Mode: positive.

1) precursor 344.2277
87.045 <4>  89.060 <100>[C4H9O2+ (*CCOCCO)]  107.071 <3>  130.086 <2>  133.086 <64>[C6H13O3+ (*CCOCCOCCO)]
151.097 <2>  177.112 <18>[C8H17O4+ (*CCOCCOCCOCCO)]  219.099 <1>  239.150 <3>  257.227 <2>
282.006 <2>  283.177 <3>  312.102 <2>  327.201 <37>[C14H31O8+]
ID: [M+NH4]+ of C14H30O8: heptaethylene glycol, OCCOCCOCCOCCOCCOCCOCCO. Class: Organooxygen compounds. Estimated probability 0.96. Retention time: 3.1 min.
Possible structures for C14H30O8 [M+NH4]+ (probability): heptaethylene glycol, OCCOCCOCCOCCOCCOCCOCCO: 96%; other: 4%

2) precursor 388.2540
87.045 <4>  89.060 <100>[C4H9O2+ (*CCOCCO)]  107.071 <3>  111.934 <1>  130.087 <2>
131.070 <2>  133.086 <65>[C6H13O3+ (*CCOCCOCCO)]  177.112 <24>[C8H17O4+ (*CCOCCOCCOCCO)]  205.087 <1>  221.139 <3>
227.100 <1>  262.977 <1>  283.176 <5>[C12H27O7+ (*OCCOCCOCCOCCOCCOCCO)]  307.120 <2>  318.927 <1>
327.201 <2>  335.147 <2>  356.159 <2>  371.227 <31>[C16H35O9+]
ID: [M+NH4]+ of C16H34O9: Octaethylene glycol, OCCOCCOCCOCCOCCOCCOCCOCCO. Class: Organooxygen compounds. Estimated probability 0.91. Retention time: 3.4 min.
Possible structures for C16H34O9 [M+NH4]+ (probability): Octaethylene glycol, OCCOCCOCCOCCOCCOCCOCCOCCO: 91%; other: 9%

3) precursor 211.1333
91.055 <2>  93.070 <7>[C7H9+]  95.050 <63>[C6H7O+]  95.086 <3>  99.045 <100>[C5H7O2+]
105.070 <3>  107.086 <3>  109.065 <21>[C7H9O+]  109.102 <2>  111.081 <3>
123.081 <4>  133.101 <8>[C10H13+]  135.081 <14>[C9H11O+]  151.076 <4>[C9H11O2+]  151.112 <12>[C10H15O+]
153.091 <27>[C9H13O2+]  165.091 <4>  169.122 <33>[C10H17O2+]  175.112 <2>  193.086 <3>
193.123 <3>  211.131 <33>[C12H19O3+ precursor]
ID: Ion formula C12H19O3+; adduct and structure open. Estimated probability 1.00. Retention time: 3.6 min.

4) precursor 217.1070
83.050 <36>[C5H7O+]  93.070 <8>[C7H9+]  95.086 <4>[C7H11+]  97.065 <22>[C6H9O+]  101.060 <18>[C5H9O2+]
111.044 <100>[C6H7O2+]  111.081 <6>[C7H11O+]  113.060 <5>[C6H9O2+]  115.076 <39>[C6H11O2+]  123.081 <12>[C8H11O+]
125.060 <5>[C7H9O2+]  129.055 <99>[C6H9O3+]  139.075 <10>[C8H11O2+]  143.070 <24>[C7H11O3+]  147.066 <8>[C6H11O4+]
157.086 <7>[C8H13O3+]  161.081 <17>[C7H13O4+]  167.070 <7>[C9H11O3+]  172.076 <8>  182.089 <14>
200.100 <7>  217.107 <43>[C10H17O5+ precursor]
ID: Ion formula C10H17O5+; adduct and structure open. Estimated probability 0.94. Retention time: 3.8 min.

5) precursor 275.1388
79.055 <2>[C6H7+]  93.070 <1>[C7H9+]  95.050 <2>[C6H7O+]  97.065 <2>[C6H9O+]  105.070 <2>[C8H9+]
107.086 <1>[C8H11+]  109.065 <2>[C7H9O+]  110.060 <2>[C6H8NO+]  111.044 <1>[C6H7O2+]  123.081 <1>[C8H11O+]
135.081 <1>[C9H11O+]  146.060 <2>[C9H8NO+]  150.092 <3>[C9H12NO+]  187.112 <1>[C13H15O+]  214.123 <17>[C14H16NO+]
215.106 <6>[C14H15O2+]  230.118 <3>[C14H16NO2+]  240.131 <1>  247.144 <2>[C14H19N2O2+]  257.129 <11>[C15H17N2O2+]
258.112 <17>[C15H16NO3+]  275.139 <100>[C15H19N2O3+ precursor]
ID: Ion formula C15H19N2O3+; adduct and structure open. Estimated probability 0.99. Retention time: 3.8 min.

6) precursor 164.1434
108.081 <1>  120.081 <17>[C8H10N+]  134.096 <2>  135.104 <78>[C9H13N+•]  136.076 <2>
136.112 <21>[C9H14N+]  164.143 <100>[C11H18N+ precursor]
ID: Ion C11H18N+, likely [M+H]+ of C11H17N; structure open. Estimated probability 0.97. Retention time: 3.9 min.
Possible structures for C11H17N [M+H]+ (probability): N,N-diethyl-3-methylaniline, CCN(CC)c1cccc(C)c1: 48%; N,N-diethyl-4-methylaniline, CCN(CC)c1ccc(C)cc1: 4%; other: 48%

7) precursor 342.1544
80.050 <93>[C5H6N+]  87.045 <25>[C4H7O2+]  97.065 <14>[C6H9O+]  98.061 <68>[C5H8NO+]  99.081 <11>[C6H11O+]
111.044 <17>[C6H7O2+]  117.055 <23>[C5H9O3+]  118.065 <13>[C8H8N+]  125.060 <16>[C7H9O2+]  132.081 <10>[C9H10N+]
143.070 <13>[C7H11O3+]  158.081 <24>[C7H12NO3+]  160.076 <24>[C10H10NO+]  178.086 <10>[C10H12NO2+]  184.061 <13>[C8H10NO4+]
192.102 <14>[C11H14NO2+]  210.113 <27>[C11H16NO3+]  250.107 <11>[C13H16NO4+]  282.134 <100>[C14H20NO5+]  289.144 <10>
307.155 <14>  342.156 <46>[C16H24NO7+ precursor]
ID: Ion formula C16H24NO7+; adduct and structure open. Estimated probability 0.99. Retention time: 3.9 min.

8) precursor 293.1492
96.045 <3>[C5H6NO+]  110.060 <2>[C6H8NO+]  122.060 <12>[C7H8NO+]  124.076 <34>[C7H10NO+]  136.076 <3>[C8H10NO+]
152.071 <2>[C8H10NO2+]  159.117 <2>[C12H15+]  163.112 <3>[C11H15O+]  164.071 <2>[C9H10NO2+]  165.091 <3>[C10H13O2+]
187.112 <3>[C13H15O+]  188.108 <2>[C12H14NO+]  206.118 <3>[C12H16NO2+]  220.133 <3>[C13H18NO2+]  230.118 <4>[C14H16NO2+]
233.129 <2>[C13H17N2O2+]  248.128 <10>[C14H18NO3+]  250.967 <2>  261.124 <5>[C14H17N2O3+]  275.140 <8>[C15H19N2O3+]
276.123 <5>[C15H18NO4+]  293.150 <100>[C15H21N2O4+ precursor]
ID: Ion formula C15H21N2O4+; adduct and structure open. Estimated probability 0.99. Retention time: 4.0 min.

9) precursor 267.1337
96.045 <15>[C5H6NO+]  123.081 <7>[C8H11O+]  124.076 <10>[C7H10NO+]  126.055 <46>[C6H8NO2+]  140.071 <18>[C7H10NO2+]
147.081 <8>[C10H11O+]  154.086 <100>[C8H12NO2+]  161.096 <8>[C11H13O+]  176.107 <8>[C11H14NO+]  189.091 <14>[C12H13O2+]
190.086 <11>[C11H12NO2+]  204.102 <11>[C12H14NO2+]  207.101 <8>[C12H15O3+]  222.113 <15>[C12H16NO3+]  231.113 <22>[C13H15N2O2+]
231.138 <9>  232.097 <62>[C13H14NO3+]  235.109 <18>  249.114 <9>  249.150 <11>
250.107 <17>[C13H16NO4+]  250.144 <8>
ID: Ion formula C13H19N2O4+; adduct and structure open. Estimated probability 0.97. Retention time: 4.0 min.

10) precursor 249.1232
124.076 <1>  130.065 <9>[C9H8N+]  136.076 <1>  146.060 <18>[C9H8NO+]  157.076 <5>[C10H9N2+]
158.060 <100>[C10H8NO+]  161.097 <2>  161.133 <1>  162.091 <1>  175.087 <9>[C10H11N2O+]
176.107 <4>  186.091 <2>  188.107 <1>  190.086 <1>  190.122 <2>
204.102 <4>[C12H14NO2+]  204.138 <4>  217.097 <23>[C12H13N2O2+]  231.114 <1>  232.096 <4>
232.133 <1>  249.123 <13>[C13H17N2O3+ precursor]
ID: Ion formula C13H17N2O3+; adduct and structure open. Estimated probability 0.99. Retention time: 4.1 min.

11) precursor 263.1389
81.070 <1>[C6H9+]  84.045 <1>[C4H6NO+]  96.081 <2>[C6H10N+]  108.081 <1>[C7H10N+]  109.065 <1>[C7H9O+]
110.061 <4>[C6H8NO+]  112.076 <1>[C6H10NO+]  124.076 <2>[C7H10NO+]  126.055 <5>[C6H8NO2+]  146.060 <1>[C9H8NO+]
152.071 <12>[C8H10NO2+]  164.071 <2>[C9H10NO2+]  176.107 <17>[C11H14NO+]  202.123 <1>[C13H16NO+]  204.103 <4>[C12H14NO2+]
218.117 <3>[C13H16NO2+]  219.150 <2>[C13H19N2O+]  221.129 <3>[C12H17N2O2+]  231.113 <3>[C13H15N2O2+]  245.130 <5>
246.113 <6>[C14H16NO3+]  263.140 <100>[C14H19N2O3+ precursor]
ID: Ion formula C14H19N2O3+; adduct and structure open. Estimated probability 0.99. Retention time: 4.1 min.

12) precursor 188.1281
79.055 <6>[C6H7+]  81.071 <1>  83.086 <42>[C6H11+]  93.070 <12>[C7H9+]  97.065 <9>[C6H9O+]
107.086 <24>[C8H11+]  111.044 <1>  111.081 <100>[C7H11O+]  112.084 <3>  114.092 <8>
125.096 <87>[C8H13O+]  129.091 <3>  135.081 <3>  138.063 <1>  142.095 <1>
153.091 <81>[C9H13O2+]  156.102 <1>  161.071 <3>  170.060 <1>  170.118 <1>
171.102 <44>[C9H15O3+]  188.128 <1>[C9H18NO3+ precursor]
ID: Ion formula C9H18NO3+; adduct and structure open. Estimated probability 1.00. Retention time: 4.2 min.

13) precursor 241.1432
95.086 <100>[C7H11+]  107.086 <28>[C8H11+]  113.096 <100>[C7H13O+]  119.086 <34>[C9H11+]  121.065 <23>[C8H9O+]
121.101 <70>[C9H13+]  123.081 <34>[C8H11O+]  133.101 <25>[C10H13+]  135.117 <28>[C10H15+]  139.075 <24>[C8H11O2+]
159.117 <41>[C12H15+]  161.132 <22>[C12H17+]  163.075 <38>[C10H11O2+]  163.112 <38>[C11H15O+]  165.091 <31>[C10H13O2+]
177.127 <37>[C12H17O+]  181.085 <22>  192.066 <35>  205.122 <99>[C13H17O2+]  209.096 <25>
223.133 <71>[C13H19O3+]  241.142 <94>[C13H21O4+ precursor]
ID: Ion C13H21O4+, likely [M+H]+ of C13H20O4; structure open. Estimated probability 0.83. Retention time: 4.2 min.

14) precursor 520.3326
87.045 <10>[C4H7O2+]  89.060 <100>[C4H9O2+ (*CCOCCO)]  107.071 <3>  117.091 <1>  130.086 <3>
131.070 <3>[C6H11O3+]  133.086 <72>[C6H13O3+ (*CCOCCOCCO)]  175.096 <2>[C8H15O4+]  177.112 <22>[C8H17O4+ (*CCOCCOCCOCCO)]  221.138 <3>[C10H21O5+ (*CCOCCOCCOCCOCCO)]
239.149 <1>  283.175 <2>  327.202 <1>  415.255 <1>  459.280 <1>
503.306 <15>[C22H47O12+]  520.335 <1>[C22H50NO12+ precursor]
ID: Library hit: undecaethylene glycol; C22H46O12; [M+NH4]+; OCCOCCOCCOCCOCCOCCOCCOCCOCCOCCOCCO. Compound class: Organic oxygen compounds > Organooxygen compounds. Retention time: 4.2 min.

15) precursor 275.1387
109.065 <6>[C7H9O+]  122.060 <23>[C7H8NO+]  133.102 <5>[C10H13+]  136.076 <7>[C8H10NO+]  159.117 <10>[C12H15+]
161.096 <10>[C11H13O+]  187.112 <7>[C13H15O+]  188.107 <17>[C12H14NO+]  190.122 <10>[C12H16NO+]  202.123 <12>[C13H16NO+]
204.138 <16>[C13H18NO+]  206.119 <5>[C12H16NO2+]  212.107 <8>[C14H14NO+]  216.102 <8>[C13H14NO2+]  228.089 <8>[C13H12N2O2+•]
229.098 <7>[C13H13N2O2+]  230.118 <39>[C14H16NO2+]  232.134 <10>[C14H18NO2+]  242.105 <13>[C14H14N2O2+•]  257.129 <34>[C15H17N2O2+]
258.114 <9>[C15H16NO3+]  275.140 <100>[C15H19N2O3+ precursor]
ID: Ion formula C15H19N2O3+; adduct and structure open. Estimated probability 0.98. Retention time: 4.2 min.

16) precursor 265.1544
93.071 <5>[C7H9+]  119.086 <4>[C9H11+]  121.101 <12>[C9H13+]  135.117 <4>[C10H15+]  147.117 <60>[C11H15+]
149.132 <35>[C11H17+]  159.117 <3>  175.112 <6>[C12H15O+]  178.123 <7>[C11H16NO+]  192.138 <29>[C12H18NO+]
201.127 <3>  203.106 <10>[C13H15O2+]  204.138 <5>[C13H18NO+]  207.099 <9>  220.133 <15>[C13H18NO2+]
229.122 <4>  231.101 <3>  233.094 <5>  233.128 <3>  247.143 <7>
248.128 <100>[C14H18NO3+]  265.154 <21>[C14H21N2O3+ precursor]
ID: Ion formula C14H21N2O3+; adduct and structure open. Estimated probability 0.99. Retention time: 4.2 min.

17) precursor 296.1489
83.050 <7>[C5H7O+]  87.045 <6>[C4H7O2+]  95.050 <6>[C6H7O+]  99.044 <10>[C5H7O2+]  101.060 <21>[C5H9O2+]
109.065 <6>[C7H9O+]  111.044 <30>[C6H7O2+]  129.055 <6>[C6H9O3+]  143.071 <6>[C7H11O3+]  155.070 <7>[C8H11O3+]
169.086 <10>[C9H13O3+]  190.122 <12>[C12H16NO+]  204.101 <10>  215.091 <20>  218.117 <19>[C13H16NO2+]
228.159 <16>  246.112 <37>[C14H16NO3+]  261.113 <7>[C15H17O4+]  264.122 <30>  278.139 <35>[C15H20NO4+]
279.125 <19>  296.151 <100>[C15H22NO5+ precursor]
ID: Ion formula C15H22NO5+; adduct and structure open. Estimated probability 0.97. Retention time: 4.3 min.
Possible structures for C15H21NO5 [M+H]+ (probability): O=C(O)CCCCCC(=O)NCCc1ccc(O)c(O)c1 (in silico): 7%; COC(=O)CCCCC(=O)NCCc1ccc(O)c(O)c1 (in silico): 3%; other: 90%

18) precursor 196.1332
79.055 <1>  81.070 <1>  93.070 <2>  96.045 <4>[C5H6NO+]  105.034 <3>[C7H5O+]
106.037 <2>  107.040 <2>  107.050 <5>[C7H7O+]  107.086 <1>  110.060 <5>[C6H8NO+]
110.097 <27>[C7H12N+]  122.060 <1>  128.071 <1>  136.076 <19>[C8H10NO+]  136.112 <2>
150.127 <1>  152.143 <3>[C10H18N+]  154.086 <1>  154.123 <7>[C9H16NO+]  164.071 <7>
178.123 <62>[C11H16NO+]  196.133 <100>[C11H18NO2+ precursor]
ID: Ion formula C11H18NO2+; adduct and structure open. Estimated probability 0.97. Retention time: 4.4 min.

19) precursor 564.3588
87.045 <11>[C4H7O2+]  89.060 <100>[C4H9O2+ (*CCOCCO)]  107.071 <3>  117.091 <1>[C6H13O2+]  130.086 <3>
131.070 <4>[C6H11O3+]  133.086 <69>[C6H13O3+ (*CCOCCOCCO)]  175.096 <2>[C8H15O4+]  177.112 <22>[C8H17O4+ (*CCOCCOCCOCCO)]  221.138 <3>[C10H21O5+ (*CCOCCOCCOCCOCCO)]
239.149 <1>  283.175 <2>  327.201 <2>  503.304 <1>  547.333 <11>[C24H51O13+]
564.359 <2>[C24H54NO13+ precursor]
ID: [M+NH4]+, C24H50O13, OCCOCCOCCOCCOCCOCCOCCOCCOCCOCCOCCOCCO, dodecaethylene glycol [level 2]. Retention time: 4.4 min.

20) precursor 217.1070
83.050 <16>[C5H7O+]  83.086 <2>  85.065 <3>  87.045 <2>  89.024 <2>
89.060 <11>[C4H9O2+]  101.060 <16>[C5H9O2+]  111.044 <55>[C6H7O2+]  111.081 <1>  113.060 <2>
127.075 <5>[C7H11O2+]  129.055 <30>[C6H9O3+]  137.060 <1>  147.065 <3>  155.070 <100>[C8H11O3+]
173.081 <99>[C8H13O4+]  198.950 <1>  199.096 <10>[C10H15O4+]  217.107 <75>[C10H17O5+ precursor]
ID: Ion formula C10H17O5+; adduct and structure open. Estimated probability 0.99. Retention time: 4.5 min.

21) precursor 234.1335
83.050 <3>  89.060 <4>[C4H9O2+]  101.060 <4>[C5H9O2+]  111.044 <20>[C6H7O2+]  127.075 <1>
129.055 <9>[C6H9O3+]  147.065 <1>  155.070 <35>[C8H11O3+]  173.081 <53>[C8H13O4+]  199.096 <7>[C10H15O4+]
217.107 <100>[C10H17O5+]
ID: Ion formula C10H20NO5+; adduct and structure open. Estimated probability 1.00. Retention time: 4.5 min.

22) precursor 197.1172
81.071 <2>[C6H9+]  91.055 <5>[C7H7+]  93.070 <9>[C7H9+]  95.050 <4>[C6H7O+]  105.070 <6>[C8H9+]
107.086 <35>[C8H11+]  109.065 <5>[C7H9O+]  109.102 <6>[C8H13+]  119.086 <5>[C9H11+]  121.065 <4>[C8H9O+]
123.045 <2>[C7H7O2+]  133.101 <34>[C10H13+]  135.117 <49>[C10H15+]  137.060 <8>[C8H9O2+]  137.096 <5>[C9H13O+]
141.038 <4>  151.112 <7>[C10H15O+]  161.096 <29>[C11H13O+]  165.054 <4>  179.107 <100>[C11H15O2+]
183.049 <3>  197.117 <86>[C11H17O3+ precursor]
ID: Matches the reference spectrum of Loliolide. Formula C11H16O3, ion [M+H]+, structure CC1(C)CC(O)CC2(C)OC(=O)C=C12. Compound class: Benzofurans. Retention time: 4.6 min.

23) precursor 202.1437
79.055 <1>  81.071 <2>  93.070 <2>  95.086 <2>  105.070 <2>
107.086 <24>[C8H11+]  109.065 <8>[C7H9O+]  111.045 <1>  121.101 <13>[C9H13+]  125.096 <1>
131.086 <3>  139.112 <7>[C9H15O+]  141.070 <1>  149.096 <29>[C10H13O+]  167.107 <100>[C10H15O2+]
185.117 <15>[C10H17O3+]
ID: Ion C10H20NO3+, likely [M+NH4]+ of C10H16O3; structure open. Class: Lactones. Estimated probability 0.99. Retention time: 4.6 min.
Possible structures for C10H16O3 [M+NH4]+ (probability): CC(=O)CCCCC1CCC(=O)O1 (in silico): 17%; CC(=O)CCC1CC(=O)OC1(C)C: 3%; 6,6-dimethyl-5-(2-oxopropyl)oxan-2-one, CC(=O)CC1CCC(=O)OC1(C)C: 3%; other: 77%

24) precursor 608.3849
87.045 <13>[C4H7O2+]  89.060 <100>[C4H9O2+]  107.071 <3>  117.091 <2>[C6H13O2+]  130.086 <3>
131.070 <5>  133.086 <74>[C6H13O3+]  175.096 <2>  177.112 <23>[C8H17O4+]  221.138 <3>[C10H21O5+]
283.175 <3>  327.201 <2>  547.330 <2>  591.359 <9>  608.383 <1>[C26H58NO14+ precursor]
ID: Tentative: HO-PEG13-OH (C26H54O14, [M+NH4]+), OCCOCCOCCOCCOCCOCCOCCOCCOCCOCCOCCOCCOCCO, or a close isomer. Retention time: 4.6 min.

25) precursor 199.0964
91.055 <19>[C7H7+]  92.058 <15>  93.071 <11>[C7H9+]  95.086 <13>[C7H11+]  97.065 <4>[C6H9O+]
99.045 <11>[C5H7O2+]  100.076 <9>  111.045 <5>[C6H7O2+]  111.081 <12>[C7H11O+]  121.065 <16>[C8H9O+]
121.101 <4>[C9H13+]  123.081 <5>[C8H11O+]  125.003 <6>  125.060 <4>  139.075 <53>[C8H11O2+]
149.060 <8>[C9H9O2+]  153.091 <3>  163.112 <3>  167.070 <100>[C9H11O3+]  181.086 <5>[C10H13O3+]
185.082 <4>  199.099 <6>[C10H15O4+ precursor]
ID: Ion C10H15O4+, likely [M+H]+ of C10H14O4; structure open. Estimated probability 0.91. Retention time: 4.7 min.

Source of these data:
Source given for the study: environmental samples
Acquired on: Q Exactive
Sample metadata: material: seawater dissolved organic matter; method: acidic mobile phase; setting: surface seawater, pier
Study: 2D-DOM I
MassIVE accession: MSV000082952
